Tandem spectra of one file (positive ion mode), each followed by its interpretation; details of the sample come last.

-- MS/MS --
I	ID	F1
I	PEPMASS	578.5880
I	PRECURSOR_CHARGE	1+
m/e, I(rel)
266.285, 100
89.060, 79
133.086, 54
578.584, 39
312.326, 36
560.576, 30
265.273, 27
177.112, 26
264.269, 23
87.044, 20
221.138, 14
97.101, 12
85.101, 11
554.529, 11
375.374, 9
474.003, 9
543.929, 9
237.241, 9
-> Main product ions: 560.576 C38H74NO+, 312.326 C20H42NO+, 266.285 C18H36N+. Ion formula C38H76NO2+; adduct and structure open. Estimated probability 1.00. Retention time: 9.3 min. Collision energy 35.
Chance of each structure for C38H75NO2 [M+H]+: N-[(E,2S,3R)-3-hydroxyoctadec-4-en-2-yl]icosanamide, CCCCCCCCCCCCCC=CC(O)C(C)NC(=O)CCCCCCCCCCCCCCCCCCC (0.24); not listed (0.76)

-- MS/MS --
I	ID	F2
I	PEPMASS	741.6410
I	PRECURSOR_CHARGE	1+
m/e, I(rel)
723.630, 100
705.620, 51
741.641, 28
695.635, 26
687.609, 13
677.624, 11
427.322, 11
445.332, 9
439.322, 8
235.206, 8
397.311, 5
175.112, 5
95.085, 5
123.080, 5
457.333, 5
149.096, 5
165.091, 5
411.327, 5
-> Fragment formulas: 723.630 C48H83O4+, 705.620 C48H81O3+, 695.635 C47H83O3+. Ion formula probably C48H85O5+. Estimated probability 0.58. Retention time: 9.3 min. Collision energy 35.

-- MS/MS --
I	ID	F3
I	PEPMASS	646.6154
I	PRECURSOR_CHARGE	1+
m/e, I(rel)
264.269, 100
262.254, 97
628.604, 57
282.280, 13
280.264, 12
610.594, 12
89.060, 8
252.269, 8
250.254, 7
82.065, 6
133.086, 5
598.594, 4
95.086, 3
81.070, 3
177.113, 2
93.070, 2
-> Peaks explained: 628.604 C42H78NO2+, 282.280 C18H36NO+, 264.269 C18H34N+, 262.254 C18H32N+. ceramide; Cer 42:3;O2; C42H79NO3; [M+H]+. Sum composition; the individual chains are not resolved. Retention time: 9.3 min. Collision energy 35.

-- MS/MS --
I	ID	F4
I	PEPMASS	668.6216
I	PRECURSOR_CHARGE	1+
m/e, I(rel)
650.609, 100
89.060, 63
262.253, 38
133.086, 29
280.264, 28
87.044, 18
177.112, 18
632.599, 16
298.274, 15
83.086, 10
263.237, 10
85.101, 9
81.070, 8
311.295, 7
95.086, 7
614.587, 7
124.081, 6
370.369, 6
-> Peaks explained: 650.609 C41H80NO4+, 262.253 C18H32N+. C41H82NO5+; most likely C41H81NO5 as [M+H]+. No structure assigned. Likely class: Sphingolipids. Estimated probability 0.95. Retention time: 9.4 min. Collision energy 35.

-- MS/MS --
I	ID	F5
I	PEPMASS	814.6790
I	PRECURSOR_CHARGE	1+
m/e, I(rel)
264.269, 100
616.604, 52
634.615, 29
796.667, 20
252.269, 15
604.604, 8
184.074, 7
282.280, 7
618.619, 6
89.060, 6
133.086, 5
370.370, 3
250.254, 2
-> Assigned ions: 634.615 C41H80NO3+, 616.604 C41H78NO2+, 264.269 C18H34N+. C47H92NO9+; most likely C47H91NO9 as [M+H]+. No structure assigned. Estimated probability 0.96. Retention time: 9.4 min. Collision energy 35.

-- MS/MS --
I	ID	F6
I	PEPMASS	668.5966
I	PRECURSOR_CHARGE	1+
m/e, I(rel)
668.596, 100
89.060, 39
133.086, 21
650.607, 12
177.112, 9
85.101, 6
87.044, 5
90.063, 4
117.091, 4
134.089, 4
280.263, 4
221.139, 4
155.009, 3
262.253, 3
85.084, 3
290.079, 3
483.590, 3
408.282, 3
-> [M+Na]+ of Cer 42:3;O2, C42H79NO3. This ion alone may not settle the call. Estimated probability 0.92. Retention time: 9.4 min. Collision energy 35.

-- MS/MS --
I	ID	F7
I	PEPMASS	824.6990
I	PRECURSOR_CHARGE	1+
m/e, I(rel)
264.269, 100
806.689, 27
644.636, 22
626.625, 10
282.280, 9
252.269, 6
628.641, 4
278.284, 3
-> Fragments: 806.689 C49H92NO7+, 644.636 C43H82NO2+, 264.269 C18H34N+. HexCer 18:1;O2/25:1, C49H93NO8, [M+H]+; hexosylceramide by its class-specific fragments. Double-bond positions are not determined. Retention time: 9.5 min. Collision energy 35.

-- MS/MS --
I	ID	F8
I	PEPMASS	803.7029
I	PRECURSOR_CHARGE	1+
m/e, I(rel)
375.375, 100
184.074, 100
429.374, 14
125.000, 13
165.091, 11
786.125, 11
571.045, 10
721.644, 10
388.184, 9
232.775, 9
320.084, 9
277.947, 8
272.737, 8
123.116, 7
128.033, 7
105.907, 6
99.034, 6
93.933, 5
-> Main product ions: 429.374 C29H49O2+, 184.074 C5H15NO4P+, 125.000 C2H6O4P+. Lipid: SM 41:0;O2 (C46H95N2O6P, [M+H]+). Retention time: 9.5 min. Collision energy 35.

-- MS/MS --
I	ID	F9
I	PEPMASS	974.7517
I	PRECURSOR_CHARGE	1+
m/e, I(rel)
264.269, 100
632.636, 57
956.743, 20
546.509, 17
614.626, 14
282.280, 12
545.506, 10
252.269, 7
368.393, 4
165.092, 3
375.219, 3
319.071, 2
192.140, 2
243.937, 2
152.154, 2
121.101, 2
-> Assigned ions: 956.743 C54H102NO12+, 632.636 C42H82NO2+, 282.280 C18H36NO+, 264.269 C18H34N+, 252.269 C17H34N+. Tentative: Hex2Cer 18:1;O2/24:0 (C54H103NO13, [M+H]+). Double-bond positions are not determined. Retention time: 9.6 min. Collision energy 35.

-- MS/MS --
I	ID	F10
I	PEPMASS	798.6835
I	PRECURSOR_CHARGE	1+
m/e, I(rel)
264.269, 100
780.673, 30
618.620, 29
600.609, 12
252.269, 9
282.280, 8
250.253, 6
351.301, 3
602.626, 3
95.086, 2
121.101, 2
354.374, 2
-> Fragment formulas: 780.673 C47H90NO7+, 618.620 C41H80NO2+, 264.269 C18H34N+. [M+H]+ of HexCer 18:1;O2/23:0, C47H91NO8 (rule-based lipid annotation). Retention time: 9.6 min. Collision energy 35.

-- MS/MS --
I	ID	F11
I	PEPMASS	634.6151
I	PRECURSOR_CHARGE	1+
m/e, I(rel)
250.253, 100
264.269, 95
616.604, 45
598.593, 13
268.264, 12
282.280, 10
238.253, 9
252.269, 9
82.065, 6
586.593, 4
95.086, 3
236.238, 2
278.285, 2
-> Fragments: 264.269 C18H34N+, 250.253 C17H32N+. Fragments are those of a ceramide. Mass fits Cer 41:2;O2, C41H79NO3, as [M+H]+. Sum composition; the individual chains are not resolved. Retention time: 9.6 min. Collision energy 35.

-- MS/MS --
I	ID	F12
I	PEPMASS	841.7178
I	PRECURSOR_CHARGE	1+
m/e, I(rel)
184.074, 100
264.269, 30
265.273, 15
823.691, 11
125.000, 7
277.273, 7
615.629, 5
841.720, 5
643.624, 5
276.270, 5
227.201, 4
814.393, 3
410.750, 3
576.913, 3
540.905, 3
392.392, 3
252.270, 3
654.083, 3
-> Level 3: SM 44:2;O2 | C49H97N2O6P | [M+H]+. Sum composition; the individual chains are not resolved. Retention time: 9.6 min. Collision energy 35.

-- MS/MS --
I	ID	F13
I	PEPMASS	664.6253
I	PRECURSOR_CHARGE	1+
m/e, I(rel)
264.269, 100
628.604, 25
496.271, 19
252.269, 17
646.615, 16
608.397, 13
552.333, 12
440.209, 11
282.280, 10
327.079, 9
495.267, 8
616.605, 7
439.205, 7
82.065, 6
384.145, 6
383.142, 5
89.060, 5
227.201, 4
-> Fragment formulas: 646.615 C42H80NO3+, 628.604 C42H78NO2+, 264.269 C18H34N+, 252.269 C17H34N+. C42H82NO4+; most likely C42H81NO4 as [M+H]+. No structure assigned. Likely class: Fatty Acyls. Estimated probability 0.98. Retention time: 9.6 min. Collision energy 35.

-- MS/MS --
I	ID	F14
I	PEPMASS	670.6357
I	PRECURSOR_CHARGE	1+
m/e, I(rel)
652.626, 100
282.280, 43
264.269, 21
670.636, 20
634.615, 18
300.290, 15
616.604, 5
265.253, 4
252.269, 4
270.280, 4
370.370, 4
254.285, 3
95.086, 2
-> Main product ions: 652.626 C41H82NO4+, 634.615 C41H80NO3+, 282.280 C18H36NO+, 264.269 C18H34N+. C41H84NO5+; most likely C41H83NO5 as [M+H]+. No structure assigned. Estimated probability 0.99. Retention time: 9.6 min. Collision energy 35.

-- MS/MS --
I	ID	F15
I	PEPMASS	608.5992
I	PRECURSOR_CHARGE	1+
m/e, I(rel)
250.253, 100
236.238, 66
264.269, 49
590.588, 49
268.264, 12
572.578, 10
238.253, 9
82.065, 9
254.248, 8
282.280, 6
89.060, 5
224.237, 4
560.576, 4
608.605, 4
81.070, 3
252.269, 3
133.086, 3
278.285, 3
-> Peaks explained: 590.588 C39H76NO2+, 572.578 C39H74NO+, 268.264 C17H34NO+, 264.269 C18H34N+, 250.253 C17H32N+, 236.238 C16H30N+. Fragments are those of a ceramide. Mass fits Cer 39:1;O2, C39H77NO3, as [M+H]+. Retention time: 9.6 min. Collision energy 35.

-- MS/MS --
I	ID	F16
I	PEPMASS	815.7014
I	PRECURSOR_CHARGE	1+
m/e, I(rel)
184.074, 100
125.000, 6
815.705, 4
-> Fragments: 184.074 C5H15NO4P+, 125.000 C2H6O4P+. C47H96N2O6P+; most likely C47H95N2O6P as [M+H]+. No structure assigned. Estimated probability 0.91. Retention time: 9.7 min. Collision energy 35.

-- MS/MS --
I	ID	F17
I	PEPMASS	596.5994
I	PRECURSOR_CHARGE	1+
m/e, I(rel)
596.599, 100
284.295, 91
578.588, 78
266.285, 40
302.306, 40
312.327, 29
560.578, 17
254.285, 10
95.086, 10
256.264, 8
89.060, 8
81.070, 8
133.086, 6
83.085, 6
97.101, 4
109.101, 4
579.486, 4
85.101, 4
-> Peaks explained: 578.588 C38H76NO2+, 302.306 C18H40NO2+, 284.295 C18H38NO+, 266.285 C18H36N+. C38H78NO3+; most likely C38H77NO3 as [M+H]+. No structure assigned. Estimated probability 1.00. Retention time: 9.7 min. Collision energy 35.

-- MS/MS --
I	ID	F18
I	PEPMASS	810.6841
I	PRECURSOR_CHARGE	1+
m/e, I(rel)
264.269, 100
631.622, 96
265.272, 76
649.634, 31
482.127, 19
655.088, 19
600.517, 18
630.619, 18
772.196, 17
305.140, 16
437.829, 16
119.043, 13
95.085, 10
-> Head-group and chain ions give hexosylceramide: HexCer 18:1;O2/24:1, C48H91NO8, [M+H]+. Retention time: 9.7 min. Collision energy 35.

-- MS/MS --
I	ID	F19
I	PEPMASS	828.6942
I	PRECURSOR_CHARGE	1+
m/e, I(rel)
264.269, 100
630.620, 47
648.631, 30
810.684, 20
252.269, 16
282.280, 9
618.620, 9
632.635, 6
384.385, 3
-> Peaks explained: 648.631 C42H82NO3+, 630.620 C42H80NO2+, 264.269 C18H34N+. C48H94NO9+; most likely C48H93NO9 as [M+H]+. No structure assigned. Estimated probability 0.96. Retention time: 9.7 min. Collision energy 35.

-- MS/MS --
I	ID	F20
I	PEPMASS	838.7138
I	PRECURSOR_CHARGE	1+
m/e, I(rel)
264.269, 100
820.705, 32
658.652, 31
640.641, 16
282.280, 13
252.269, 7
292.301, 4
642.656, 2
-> Fragments: 820.705 C50H94NO7+, 658.652 C44H84NO2+, 264.269 C18H34N+. Fragments are those of a hexosylceramide. Mass fits HexCer 18:1;O2/26:1, C50H95NO8, as [M+H]+. Double-bond positions are not determined. Retention time: 9.8 min. Collision energy 35.

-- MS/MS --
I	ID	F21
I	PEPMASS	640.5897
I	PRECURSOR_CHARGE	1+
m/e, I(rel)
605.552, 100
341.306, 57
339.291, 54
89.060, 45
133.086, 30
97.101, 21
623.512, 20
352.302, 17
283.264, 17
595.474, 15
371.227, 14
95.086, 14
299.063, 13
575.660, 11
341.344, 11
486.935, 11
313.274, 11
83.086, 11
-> Main product ions: 605.552 C39H73O4+, 341.306 C21H41O3+, 339.291 C21H39O3+, 97.101 C7H13+. C39H78NO5+; most likely C39H74O5 as [M+NH4]+. No structure assigned. Estimated probability 1.00. Retention time: 9.8 min. Collision energy 35.

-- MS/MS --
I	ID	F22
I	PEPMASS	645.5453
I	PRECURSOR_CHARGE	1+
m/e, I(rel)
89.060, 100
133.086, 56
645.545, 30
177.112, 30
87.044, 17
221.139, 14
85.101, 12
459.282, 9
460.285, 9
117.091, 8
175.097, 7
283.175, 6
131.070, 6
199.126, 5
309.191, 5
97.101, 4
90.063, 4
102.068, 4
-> Ion formula probably C39H74NaO5+. Retention time: 9.8 min. Collision energy 35.

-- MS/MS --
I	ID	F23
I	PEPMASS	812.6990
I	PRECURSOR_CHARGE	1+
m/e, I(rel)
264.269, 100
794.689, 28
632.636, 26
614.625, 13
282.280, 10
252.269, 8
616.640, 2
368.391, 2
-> Fragments: 794.689 C48H92NO7+, 264.269 C18H34N+. HexCer 18:1;O2/24:0, C48H93NO8, [M+H]+; hexosylceramide by its class-specific fragments. Double-bond positions are not determined. Retention time: 9.8 min. Collision energy 35.

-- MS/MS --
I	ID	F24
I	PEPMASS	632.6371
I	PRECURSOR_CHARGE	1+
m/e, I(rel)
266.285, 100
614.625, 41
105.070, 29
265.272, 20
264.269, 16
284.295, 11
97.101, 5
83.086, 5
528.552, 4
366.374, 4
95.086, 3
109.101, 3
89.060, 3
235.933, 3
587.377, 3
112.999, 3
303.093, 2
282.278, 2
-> Fragment formulas: 614.625 C42H80NO+, 266.285 C18H36N+. Ion formula C42H82NO2+; adduct and structure open. Estimated probability 1.00. Retention time: 9.8 min. Collision energy 35.

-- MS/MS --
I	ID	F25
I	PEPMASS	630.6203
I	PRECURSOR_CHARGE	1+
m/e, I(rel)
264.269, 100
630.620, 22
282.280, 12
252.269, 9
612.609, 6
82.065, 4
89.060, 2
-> Fragment formulas: 612.609 C42H78NO+, 282.280 C18H36NO+, 264.269 C18H34N+, 252.269 C17H34N+. Ion formula C42H80NO2+; adduct and structure open. Likely class: Sphingolipids. Estimated probability 1.00. Retention time: 9.9 min. Collision energy 35.

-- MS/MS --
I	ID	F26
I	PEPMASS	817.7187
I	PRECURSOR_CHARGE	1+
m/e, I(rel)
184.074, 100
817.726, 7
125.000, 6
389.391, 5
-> Fragment formulas: 184.074 C5H15NO4P+, 125.000 C2H6O4P+. Fragments are those of a sphingomyelin. Mass fits SM 42:0;O2, C47H97N2O6P, as [M+H]+. Retention time: 9.9 min. Collision energy 35.

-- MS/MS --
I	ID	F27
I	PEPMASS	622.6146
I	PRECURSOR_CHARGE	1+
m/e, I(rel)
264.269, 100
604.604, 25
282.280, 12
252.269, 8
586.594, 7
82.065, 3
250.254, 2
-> Main product ions: 604.604 C40H78NO2+, 282.280 C18H36NO+, 264.269 C18H34N+, 252.269 C17H34N+. ceramide; Cer 18:1;O2/22:0; C40H79NO3; [M+H]+. Double-bond positions are not determined. Retention time: 9.9 min. Collision energy 35.

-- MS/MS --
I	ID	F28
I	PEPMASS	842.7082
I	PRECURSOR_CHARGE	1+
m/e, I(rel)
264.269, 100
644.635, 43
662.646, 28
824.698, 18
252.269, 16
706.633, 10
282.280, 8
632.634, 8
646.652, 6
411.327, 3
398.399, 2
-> Assigned ions: 824.698 C49H94NO8+, 662.646 C43H84NO3+, 644.635 C43H82NO2+, 264.269 C18H34N+. [M+H]+ of HexCer 43:1;O3, C49H95NO9. Estimated probability 0.98. Retention time: 10.0 min. Collision energy 35.

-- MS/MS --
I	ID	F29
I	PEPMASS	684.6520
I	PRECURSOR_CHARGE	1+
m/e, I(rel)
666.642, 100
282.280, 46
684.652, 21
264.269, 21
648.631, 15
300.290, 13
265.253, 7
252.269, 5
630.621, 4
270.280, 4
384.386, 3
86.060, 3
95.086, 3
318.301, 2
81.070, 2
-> Fragment formulas: 666.642 C42H84NO4+, 282.280 C18H36NO+, 264.269 C18H34N+. Ion formula C42H86NO5+; adduct and structure open. Estimated probability 1.00. Retention time: 10.0 min. Collision energy 35.

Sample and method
Source: Homo sapiens
Acquired on: Obitrap ID-X Tribrid
Clinical group: deceased body donor
Time: 219 days post-mortem
Decomposition stage: Skeletonised
Method: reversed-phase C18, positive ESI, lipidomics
Material: tibial bone
Dataset: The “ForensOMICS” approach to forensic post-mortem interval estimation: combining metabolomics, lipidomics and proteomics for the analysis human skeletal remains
